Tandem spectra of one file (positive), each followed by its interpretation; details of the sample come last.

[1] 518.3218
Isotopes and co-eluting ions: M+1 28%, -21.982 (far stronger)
	57.0708 <10.7> = C4H9+
	60.0817 <19.2> = C3H10N+
	71.0738 <17.1>
	71.0863 <4.5> = C5H11+
	86.0971 <34.1> = C5H12N+
	104.1075 <100.0> = C5H14NO+
	146.9816 <14.0> = C2H5NaO4P+
	313.2729 <9.3>
	459.2479 <50.6>
Result: [M+Na]+ of LPC 16:0, C24H50NO7P; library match, given at the level the spectrum supports. Branching and the place of the chain on the backbone are not determined. It comes off at 7.8 min. Collision energy 60.

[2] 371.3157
	55.0551 <100.0> = C4H7+
	57.0708 <41.9> = C4H9+
	67.0551 <49.9> = C5H7+
	71.0864 <23.7> = C5H11+
	79.0550 <27.3> = C6H7+
	81.0706 <60.4> = C6H9+
	83.0499 <29.6> = C5H7O+
	91.0549 <21.8> = C7H7+
	93.0704 <33.6> = C7H9+
	95.0861 <56.8> = C7H11+
	101.0602 <53.2> = C5H9O2+
	109.1016 <23.6> = C8H13+
	129.0548 <34.9> = C6H9O3+
	147.0653 <37.8> = C6H11O4+
Result: Likely formula C22H42O4 ([M+H]+, ion C22H43O4+). Likely class: Fatty Acyls. It comes off at 8.1 min. Collision energy 60.
Structure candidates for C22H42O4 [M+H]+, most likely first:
Di(2-ethylhexyl) adipate, CCCCC(CC)COC(=O)CCCCC(=O)OCC(CC)CCCC, p=0.18
6-hexadecoxy-6-oxohexanoic acid, CCCCCCCCCCCCCCCCOC(=O)CCCCC(=O)O, p=0.08
6-hexadecan-7-yloxy-6-oxohexanoic acid, CCCCCCCCCC(CCCCCC)OC(=O)CCCCC(=O)O, p=0.04
something else, p=0.70

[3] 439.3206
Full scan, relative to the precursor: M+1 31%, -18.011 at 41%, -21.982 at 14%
	67.0550 <54.4> = C5H7+
	79.0549 <57.2> = C6H7+
	81.0705 <82.0> = C6H9+
	91.0548 <73.7> = C7H7+
	93.0704 <60.5> = C7H9+
	95.0860 <73.4> = C7H11+
	105.0703 <97.3> = C8H9+
	107.0859 <52.9> = C8H11+
	119.0857 <100.0> = C9H11+
	131.0855 <41.4> = C10H11+
	133.1013 <41.9> = C10H13+
	145.1012 <72.4> = C11H13+
	157.1013 <40.3> = C12H13+
	159.1168 <52.1> = C12H15+
Result: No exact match. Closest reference: Dehydroeburicoic acid, C=C(CCC(C(=O)O)C1CCC2(C)C3=CCC4C(C)(CCC(O)C4(C)C)C3=CCC12C)C(C)C ([M+H]+ 469.3676), shifted by -30.0470 (-C2H6). Ion C29H43O3+, neutral C29H42O3. The scaffold is a hypothesis. It comes off at 7.5 min. Collision energy 60.

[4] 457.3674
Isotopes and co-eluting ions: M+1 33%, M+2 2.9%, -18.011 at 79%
	55.0552 <40.3> = C4H7+
	67.0551 <70.7> = C5H7+
	69.0707 <29.9> = C5H9+
	79.0549 <39.0> = C6H7+
	81.0705 <77.4> = C6H9+
	91.0550 <67.2> = C7H7+
	93.0705 <66.6> = C7H9+
	95.0861 <100.0> = C7H11+
	105.0703 <71.1> = C8H9+
	107.0861 <55.9> = C8H11+
	109.1018 <34.0> = C8H13+
	119.0858 <60.0> = C9H11+
	121.1016 <32.4> = C9H13+
	145.1015 <30.3> = C11H13+
Result: Likely formula C30H48O3 ([M+H]+, ion C30H49O3+). Likely class: Prenol lipids. It comes off at 7.7 min. Collision energy 60.

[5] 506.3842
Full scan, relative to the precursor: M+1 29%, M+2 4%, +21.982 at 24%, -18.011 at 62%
	55.0551 <30.0> = C4H7+
	67.0550 <41.9> = C5H7+
	79.0548 <18.0> = C6H7+
	81.0705 <41.6> = C6H9+
	86.0970 <100.0> = C5H12N+
	91.0547 <47.6> = C7H7+
	93.0704 <36.8> = C7H9+
	95.0859 <29.1> = C7H11+
	105.0702 <41.5> = C8H9+
	107.0858 <14.4> = C8H11+
	119.0852 <12.7> = C9H11+
	132.1018 <56.4> = C6H14NO2+
	133.1016 <14.8> = C10H13+
	339.2679 <32.3>
Result: Likely formula C30H51NO5 ([M+H]+, ion C30H52NO5+). It comes off at 7.5 min. Collision energy 60.
Structure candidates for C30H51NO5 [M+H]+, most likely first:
leucinodeoxycholic acid, CC(C)CC(NC(=O)CCC(C)C1CCC2C3CCC4CC(O)CCC4(C)C3CC(O)C12C)C(=O)O, p=0.16
something else, p=0.84

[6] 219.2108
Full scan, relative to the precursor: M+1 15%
	55.0551 <48.6> = C4H7+
	67.0550 <70.9> = C5H7+
	69.0707 <29.8> = C5H9+
	79.0550 <100.0> = C6H7+
	81.0706 <68.3> = C6H9+
	91.0548 <43.9> = C7H7+
	93.0704 <99.6> = C7H9+
	95.0498 <23.3>
	95.0861 <45.9> = C7H11+
	107.0859 <56.5> = C8H11+
	121.1014 <40.3> = C9H13+ (C7H14 lost)
	135.1168 <35.3> = C10H15+ (C6H12 lost)
	149.1325 <24.8> = C11H17+ (C5H10 lost)
	219.2105 <45.3> = C16H27+ (precursor)
Result: Ion formula C16H27+; adduct and structure open. It comes off at 7.7 min. Collision energy 60.
Structure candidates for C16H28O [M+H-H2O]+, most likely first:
1-(2-ethylcyclopropyl)undeca-2,4-dien-6-ol, CCCCCC(O)C=CC=CCC1CC1CC, p=0.08
CCC=CCC=CC=CC(O)CCCCCC (in silico), p=0.04
something else, p=0.88

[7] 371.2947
	55.0551 <85.4> = C4H7+
	67.0550 <68.7> = C5H7+
	79.0549 <64.4> = C6H7+
	81.0705 <100.0> = C6H9+
	91.0547 <60.4> = C7H7+
	93.0704 <61.9> = C7H9+
	95.0861 <63.7> = C7H11+
	101.0601 <23.9> = C5H9O2+
	105.0703 <60.8> = C8H9+
	107.0859 <47.8> = C8H11+
	109.1016 <27.7> = C8H13+
	119.0858 <42.7> = C9H11+
	121.1015 <23.9> = C9H13+
	133.1013 <30.9> = C10H13+
Result: Ion formula C25H39O2+; adduct and structure open. Likely class: Steroids and steroid derivatives. It comes off at 7.7 min. Collision energy 60.
Structure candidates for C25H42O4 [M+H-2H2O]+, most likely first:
Methyl Deoxycholate, COC(=O)CCC(C)C1CCC2C3CCC4CC(O)CCC4(C)C3CC(O)C12C, p=0.08
COC(=O)CCC(C)C1CCC2C3CCC4CC(O)CCC4(C)C3C(O)CC12C, p=0.03
something else, p=0.89

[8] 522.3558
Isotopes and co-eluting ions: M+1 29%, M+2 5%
	55.0551 <8.4> = C4H7+
	56.0503 <7.3> = C3H6N+
	58.0660 <5.9> = C3H8N+
	60.0816 <41.5> = C3H10N+
	69.0706 <4.5> = C5H9+
	71.0737 <39.1>
	86.0971 <100.0> = C5H12N+
	98.9847 <35.8> = H4O4P+
	104.1074 <93.8> = C5H14NO+
	125.0000 <60.2> = C2H6O4P+
	184.0734 <89.8> = C5H15NO4P+
Result: [M+H]+ of LPC 18:1, C26H52NO7P (rule-based lipid annotation). Double-bond position and branching are not determined. It comes off at 8.2 min. Collision energy 60.

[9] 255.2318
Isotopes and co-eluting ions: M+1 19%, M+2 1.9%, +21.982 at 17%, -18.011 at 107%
	55.0551 <100.0> = C4H7+
	57.0708 <48.5> = C4H9+
	67.0551 <29.2> = C5H7+
	69.0707 <74.7> = C5H9+
	71.0863 <15.6> = C5H11+
	79.0549 <22.6> = C6H7+
	81.0706 <37.9> = C6H9+
	83.0861 <35.6> = C6H11+
	91.0547 <12.6> = C7H7+
	93.0704 <25.1> = C7H9+
	95.0861 <21.1> = C7H11+
	97.1017 <16.1> = C7H13+
	107.0859 <16.0> = C8H11+
	109.1018 <14.4> = C8H13+
Result: Ion formula C16H31O2+; adduct and structure open. Likely class: Fatty Acyls. It comes off at 7.7 min. Collision energy 60.

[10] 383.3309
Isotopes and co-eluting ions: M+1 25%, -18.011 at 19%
	55.0551 <54.4> = C4H7+
	67.0550 <93.2> = C5H7+
	79.0550 <63.9> = C6H7+
	81.0706 <100.0> = C6H9+
	91.0548 <68.2> = C7H7+
	93.0705 <74.6> = C7H9+
	95.0862 <58.0> = C7H11+
	105.0703 <75.3> = C8H9+
	107.0860 <51.5> = C8H11+
	109.1016 <47.3> = C8H13+
	119.0859 <45.2> = C9H11+
	147.1172 <32.7> = C11H15+
	173.1076 <35.6>
	383.3347 <50.4> = C27H43O+ (precursor)
Result: Ion formula C27H43O+; adduct and structure open. It comes off at 7.7 min. Collision energy 60.

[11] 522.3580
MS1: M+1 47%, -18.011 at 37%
	55.0551 <11.0> = C4H7+
	67.0550 <16.6> = C5H7+
	79.0549 <14.8> = C6H7+
	81.0707 <15.0> = C6H9+
	91.0547 <22.3> = C7H7+
	93.0705 <17.4> = C7H9+
	95.0861 <9.9> = C7H11+
	103.0546 <20.8> = C8H7+
	105.0705 <22.0> = C8H9+
	107.0860 <10.3> = C8H11+
	119.0857 <10.3> = C9H11+
	120.0810 <100.0> = C8H10N+
	131.0856 <10.2> = C10H11+
	166.0862 <37.1> = C9H12NO2+
Result: Ion formula C33H48NO4+; adduct and structure open. Likely class: Steroids and steroid derivatives. It comes off at 7.6 min. Collision energy 60.
Structure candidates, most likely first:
CC(CCC(=O)NC(Cc1ccccc1)C(=O)O)C1CCC2C3CC=C4CC(O)CCC4(C)C3CCC12C as [M+H]+, p=0.30
Phe-DCA, CC(CCC(=O)NC(Cc1ccccc1)C(=O)O)C1CCC2C3CCC4CC(O)CCC4(C)C3CC(O)C12C as [M+H-H2O]+, p=0.23
something else, p=0.47

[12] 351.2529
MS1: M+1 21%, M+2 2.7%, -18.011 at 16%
	55.0551 <11.6> = C4H7+
	57.0707 <4.3> = C4H9+
	67.0551 <14.5> = C5H7+
	69.0707 <5.9> = C5H9+
	81.0706 <5.1> = C6H9+
	95.0498 <7.8> = C6H7O+
	123.0443 <100.0> = C7H7O2+
	333.2420 <9.8>
Result: Ion formula C21H35O4+; adduct and structure open. It comes off at 7.6 min. Collision energy 60.

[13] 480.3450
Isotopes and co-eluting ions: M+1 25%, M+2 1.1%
	56.0504 <8.2> = C3H6N+
	58.0660 <6.5> = C3H8N+
	60.0816 <28.7> = C3H10N+
	69.0707 <4.5> = C5H9+
	71.0737 <46.4>
	86.0971 <100.0> = C5H12N+
	98.9847 <39.7> = H4O4P+
	104.1075 <76.4> = C5H14NO+
	125.0001 <65.8> = C2H6O4P+
	181.0260 <12.3> = C5H10O5P+
	184.0735 <25.2> = C5H15NO4P+
	240.0996 <9.7>
	480.3458 <22.7> = C24H51NO6P+ (precursor)
Result: Ion formula C24H51NO6P+; adduct and structure open. It comes off at 8.3 min. Collision energy 60.

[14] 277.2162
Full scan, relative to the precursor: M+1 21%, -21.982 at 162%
	55.0551 <32.4> = C4H7+
	67.0550 <86.8> = C5H7+
	69.0707 <11.3> = C5H9+
	79.0549 <100.0> = C6H7+
	81.0705 <48.3> = C6H9+
	91.0548 <48.7> = C7H7+
	93.0704 <72.3> = C7H9+
	95.0497 <26.7> = C6H7O+
	95.0861 <22.2> = C7H11+
	105.0704 <15.3> = C8H9+
	107.0860 <24.8> = C8H11+
	121.1015 <51.1> = C9H13+
	135.1171 <22.9> = C10H15+
	277.2158 <26.1> = C18H29O2+ (precursor)
Result: Ion formula C18H29O2+; adduct and structure open. It comes off at 7.7 min. Collision energy 60.

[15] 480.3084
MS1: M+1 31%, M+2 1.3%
	55.0551 <70.2> = C4H7+
	57.0343 <15.0> = C3H5O+
	57.0708 <16.2> = C4H9+
	62.0609 <32.0> = C2H8NO+
	67.0551 <26.3> = C5H7+
	69.0707 <50.4> = C5H9+
	79.0548 <14.6> = C6H7+
	81.0706 <25.0> = C6H9+
	83.0861 <14.1> = C6H11+
	93.0703 <13.0> = C7H9+
	95.0863 <20.6> = C7H11+
	98.9847 <24.0> = H4O4P+
	308.2954 <6.5> = C20H38NO+
	339.2890 <100.0>
Result: [M+H]+ of LPE 18:1, C23H46NO7P (rule-based lipid annotation). Double-bond position and branching are not determined. It comes off at 8.0 min. Collision energy 60.

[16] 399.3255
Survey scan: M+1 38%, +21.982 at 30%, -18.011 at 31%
	55.0551 <73.8> = C4H7+
	57.0708 <42.2> = C4H9+
	67.0550 <80.9> = C5H7+
	69.0706 <34.9> = C5H9+
	79.0549 <56.4> = C6H7+
	81.0705 <100.0> = C6H9+
	91.0549 <67.0> = C7H7+
	93.0704 <58.2> = C7H9+
	95.0861 <80.0> = C7H11+
	105.0703 <75.6> = C8H9+
	107.0859 <48.0> = C8H11+
	109.1016 <47.4> = C8H13+
	119.0860 <48.6> = C9H11+
	296.2942 <83.0>
Result: Ion formula C27H43O2+; adduct and structure open. Likely class: Steroids and steroid derivatives. It comes off at 7.6 min. Collision energy 60.
Structure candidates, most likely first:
3-hydroxy-5-cholestenoic acid, CC(CCCC(C)C1CCC2C3CC=C4CC(O)CCC4(C)C3CCC12C)C(=O)O as [M+H-H2O]+, p=0.12
CC1CCC(C(C)C2CCC3C4CCC5C=CCCC5(C)C4CCC23C)OC1=O as [M+H]+ (in silico), p=0.10
something else, p=0.78

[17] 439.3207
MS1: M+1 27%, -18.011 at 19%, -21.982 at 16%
	55.0551 <47.5> = C4H7+
	67.0551 <54.2> = C5H7+
	79.0549 <54.4> = C6H7+
	81.0706 <76.3> = C6H9+
	91.0549 <95.4> = C7H7+
	93.0704 <80.0> = C7H9+
	95.0861 <85.1> = C7H11+
	105.0703 <94.2> = C8H9+
	107.0859 <70.3> = C8H11+
	119.0858 <100.0> = C9H11+
	121.1014 <53.6> = C9H13+
	133.1013 <46.6> = C10H13+
	145.1012 <45.0> = C11H13+
	159.1169 <40.6> = C12H15+
Result: Ion formula C29H43O3+; adduct and structure open. It comes off at 8.1 min. Collision energy 60.

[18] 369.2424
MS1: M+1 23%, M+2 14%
	55.0551 <17.2> = C4H7+
	67.0550 <24.6> = C5H7+
	79.0549 <17.2> = C6H7+
	81.0705 <20.7> = C6H9+
	91.0548 <21.2> = C7H7+
	95.0860 <24.8> = C7H11+
	97.0653 <28.2> = C6H9O+
	105.0702 <15.9> = C8H9+
	129.0703 <21.1> = C10H9+
	141.0700 <17.8> = C11H9+
	155.0857 <26.4> = C12H11+
	165.0700 <20.0> = C13H9+
	181.1011 <16.1> = C14H13+
	369.2420 <100.0> = C24H33O3+ (precursor)
Result: Ion formula C24H33O3+; adduct and structure open. It comes off at 7.5 min. Collision energy 60.

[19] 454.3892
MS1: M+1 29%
	55.0551 <8.0> = C4H7+
	56.9656 <6.3>
	60.0817 <7.5> = C3H10N+
	67.0550 <15.3> = C5H7+
	69.0707 <7.2> = C5H9+
	81.0705 <15.7> = C6H9+
	85.0291 <100.0> = C4H5O2+
	91.0548 <15.6> = C7H7+
	93.0704 <7.0> = C7H9+
	95.0860 <12.7> = C7H11+
	105.0700 <8.1> = C8H9+
	107.0860 <12.8> = C8H11+
	119.0857 <5.3> = C9H11+
	383.3286 <14.8>
Result: Level 4: C27H52NO4+. It comes off at 8.1 min. Collision energy 60.

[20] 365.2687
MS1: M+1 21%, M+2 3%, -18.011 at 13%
	55.0551 <10.9> = C4H7+
	57.0707 <5.6> = C4H9+
	67.0550 <14.1> = C5H7+
	69.0707 <5.6> = C5H9+
	81.0705 <4.4> = C6H9+
	95.0496 <9.5> = C6H7O+
	111.0444 <4.5> = C6H7O2+
	123.0443 <100.0> = C7H7O2+
	347.2580 <8.8>
Result: Ion formula C22H37O4+; adduct and structure open. Likely class: Fatty Acyls. It comes off at 8.3 min. Collision energy 60.

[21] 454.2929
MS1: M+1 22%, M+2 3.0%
	55.0551 <8.7> = C4H7+
	57.0344 <9.3> = C3H5O+
	57.0708 <41.9> = C4H9+
	62.0610 <16.7> = C2H8NO+
	67.0550 <8.9> = C5H7+
	71.0864 <17.7> = C5H11+
	81.0705 <9.4> = C6H9+
	83.0861 <5.3> = C6H11+
	85.1019 <6.5> = C6H13+
	95.0861 <8.5> = C7H11+
	98.9847 <18.0> = H4O4P+
	282.2793 <13.3>
	313.2736 <100.0>
Result: lysophosphatidylethanolamine; LPE 16:0; C21H44NO7P; [M+H]+. It comes off at 7.6 min. Collision energy 60.

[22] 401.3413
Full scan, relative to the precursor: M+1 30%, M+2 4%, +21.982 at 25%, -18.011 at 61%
	55.0551 <54.3> = C4H7+
	67.0550 <68.8> = C5H7+
	69.0707 <47.1> = C5H9+
	79.0549 <75.0> = C6H7+
	81.0705 <90.4> = C6H9+
	91.0548 <81.6> = C7H7+
	93.0704 <57.6> = C7H9+
	95.0861 <56.3> = C7H11+
	105.0703 <100.0> = C8H9+
	107.0859 <42.1> = C8H11+
	119.0857 <59.7> = C9H11+
	131.0858 <38.6> = C10H11+
	145.1012 <58.3> = C11H13+
	383.3310 <97.4>
Result: Ion formula C27H45O2+; adduct and structure open. Likely class: Steroids and steroid derivatives. It comes off at 8.0 min. Collision energy 60.
Structure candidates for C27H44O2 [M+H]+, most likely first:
alfacalcidol, C=C1C(=CC=C2CCCC3(C)C2CCC3C(C)CCCC(C)C)CC(O)CC1O, p=0.20
Calcidiol, C=C1CCC(O)CC1=CC=C1CCCC2(C)C1CCC2C(C)CCCC(C)(C)O, p=0.09
C=C1C(=CC=C2CCCC3(C)C2CCC3C(C)CCCC(C)(C)O)CCCC1O, p=0.06
C=C1CC(O)C(O)CC1=CC=C1CCCC2(C)C1CCC2C(C)CCCC(C)C, p=0.06
something else, p=0.59

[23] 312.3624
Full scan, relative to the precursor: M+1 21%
	55.0551 <12.0> = C4H7+
	57.0707 <17.5> = C4H9+
	58.0660 <7.0> = C3H8N+
	60.0816 <53.2> = C3H10N+
	67.0550 <7.6>
	69.0708 <7.9> = C5H9+
	71.0862 <4.2> = C5H11+
	79.0548 <4.8>
	81.0704 <6.8>
	93.0703 <4.2>
	95.0861 <5.6>
	107.0856 <3.4>
	133.1010 <5.6>
	312.3622 <100.0> = C21H46N+ (precursor)
Result: Ion formula C21H46N+; adduct and structure open. It comes off at 8.2 min. Collision energy 60.
Structure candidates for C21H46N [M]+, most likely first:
trimethyl(octadecyl)azanium, CCCCCCCCCCCCCCCCCC[N+](C)(C)C, p=0.33
something else, p=0.67

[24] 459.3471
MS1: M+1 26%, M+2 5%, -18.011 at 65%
	67.0551 <59.9> = C5H7+
	79.0550 <43.1> = C6H7+
	81.0706 <54.3> = C6H9+
	91.0548 <70.5> = C7H7+
	93.0704 <59.7> = C7H9+
	95.0862 <53.6> = C7H11+
	105.0704 <100.0> = C8H9+
	107.0859 <42.5> = C8H11+
	119.0858 <79.5> = C9H11+
	121.1014 <34.6> = C9H13+
	131.0858 <34.1> = C10H11+
	133.1014 <45.2> = C10H13+
	145.1014 <37.7> = C11H13+
	159.1168 <30.7> = C12H15+
Result: Ion formula C29H47O4+; adduct and structure open. Likely class: Prenol lipids. It comes off at 7.6 min. Collision energy 60.

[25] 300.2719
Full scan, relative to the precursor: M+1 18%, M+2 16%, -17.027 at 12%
	55.0552 <84.6> = C4H7+
	57.0708 <43.7> = C4H9+
	61.0116 <25.0> = C2H5S+
	62.0609 <40.5>
	67.0551 <100.0> = C5H7+
	69.0707 <43.8> = C5H9+
	81.0706 <60.5> = C6H9+
	83.0862 <26.2> = C6H11+
	86.0606 <26.3>
	87.0269 <59.5> = C4H7S+
	95.0861 <52.2> = C7H11+
	101.0425 <49.4> = C5H9S+
	104.1075 <33.4>
	283.2449 <39.9>
Result: Ion formula C18H38NS+; adduct and structure open. It comes off at 7.9 min. Collision energy 60.

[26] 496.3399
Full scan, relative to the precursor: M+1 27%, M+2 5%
	57.0708 <8.6> = C4H9+
	58.0659 <6.3> = C3H8N+
	60.0816 <37.1> = C3H10N+
	71.0737 <38.3>
	86.0971 <100.0> = C5H12N+
	98.9846 <33.0> = H4O4P+
	104.1074 <99.4> = C5H14NO+
	125.0000 <58.3> = C2H6O4P+
	184.0734 <90.2> = C5H15NO4P+
Result: [M+H]+ of LPC 16:0, C24H50NO7P (rule-based lipid annotation). It comes off at 8.0 min. Collision energy 60.

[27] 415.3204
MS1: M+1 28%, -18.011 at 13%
	55.0551 <56.1> = C4H7+
	67.0550 <88.6> = C5H7+
	79.0549 <68.9> = C6H7+
	81.0705 <100.0> = C6H9+
	91.0547 <73.0> = C7H7+
	93.0704 <64.7> = C7H9+
	95.0860 <73.9> = C7H11+
	105.0702 <85.9> = C8H9+
	107.0859 <51.3> = C8H11+
	109.1015 <41.1> = C8H13+
	119.0857 <53.7> = C9H11+
	121.1015 <31.8> = C9H13+
	133.1014 <31.5> = C10H13+
	415.3215 <34.9> = C27H43O3+ (precursor)
Result: Ion formula C27H43O3+; adduct and structure open. It comes off at 8.0 min. Collision energy 60.

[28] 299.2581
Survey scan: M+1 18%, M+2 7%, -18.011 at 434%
	55.0551 <100.0> = C4H7+
	57.0708 <20.1> = C4H9+
	67.0550 <54.1> = C5H7+
	69.0707 <66.0> = C5H9+
	79.0550 <24.2> = C6H7+
	81.0706 <51.9> = C6H9+
	83.0862 <29.9> = C6H11+
	91.0548 <19.6> = C7H7+
	93.0705 <21.9> = C7H9+
	95.0860 <43.2> = C7H11+
	97.0655 <10.9> = C6H9O+
	97.1018 <22.5> = C7H13+
	105.0702 <11.6> = C8H9+
	109.1015 <14.6> = C8H13+
Result: Ion formula C18H35O3+; adduct and structure open. It comes off at 8.3 min. Collision energy 60.

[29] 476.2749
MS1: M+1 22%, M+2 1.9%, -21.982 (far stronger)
	57.0707 <14.3> = C4H9+
	81.0704 <7.0> = C6H9+
	120.9666 <8.1>
	195.0033 <5.9> = C3H9NaO6P+
	230.0899 <4.2>
	313.2737 <31.5>
	415.2218 <19.1>
	433.2334 <100.0> = C19H39NaO7P+ (C2H5N lost)
Result: Lipid LPE 16:0 (C21H44NO7P, [M+Na]+), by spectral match. It comes off at 7.7 min. Collision energy 60.

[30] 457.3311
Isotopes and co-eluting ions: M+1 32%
	55.0551 <68.7> = C4H7+
	67.0550 <43.8> = C5H7+
	79.0550 <41.2> = C6H7+
	81.0706 <57.3> = C6H9+
	91.0547 <79.3> = C7H7+
	93.0704 <67.3> = C7H9+
	95.0860 <62.4> = C7H11+
	105.0704 <88.9> = C8H9+
	107.0860 <52.3> = C8H11+
	119.0858 <100.0> = C9H11+
	131.0859 <39.9> = C10H11+
	133.1015 <40.6> = C10H13+
	145.1015 <46.3> = C11H13+
	149.0962 <56.3> = C10H13O+
Result: Likely formula C29H44O4 ([M+H]+, ion C29H45O4+). It comes off at 8.3 min. Collision energy 60.
Structure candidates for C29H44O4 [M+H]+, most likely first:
30-Norhederagenin, C=C1CCC2(C(=O)O)CCC3(C)C(=CCC4C5(C)CCC(O)C(C)(CO)C5CCC43C)C2C1, p=0.09
CC1=C2C3=CCC4C5(C)CC(O)C(O)C(C)C5CCC4(C)C3(C)CCC2(C(=O)O)CCC1C, p=0.04
something else, p=0.87

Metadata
Organism: Rattus norvegicus
Mass spectrometer: Thermo Q Exactive Orbitrap
Treatment: Rhododendron molle extract
Material: feces
Dose: 0.07875 g/kg body weight
Time: 2 weeks
Health: CCl4-induced liver fibrosis
Data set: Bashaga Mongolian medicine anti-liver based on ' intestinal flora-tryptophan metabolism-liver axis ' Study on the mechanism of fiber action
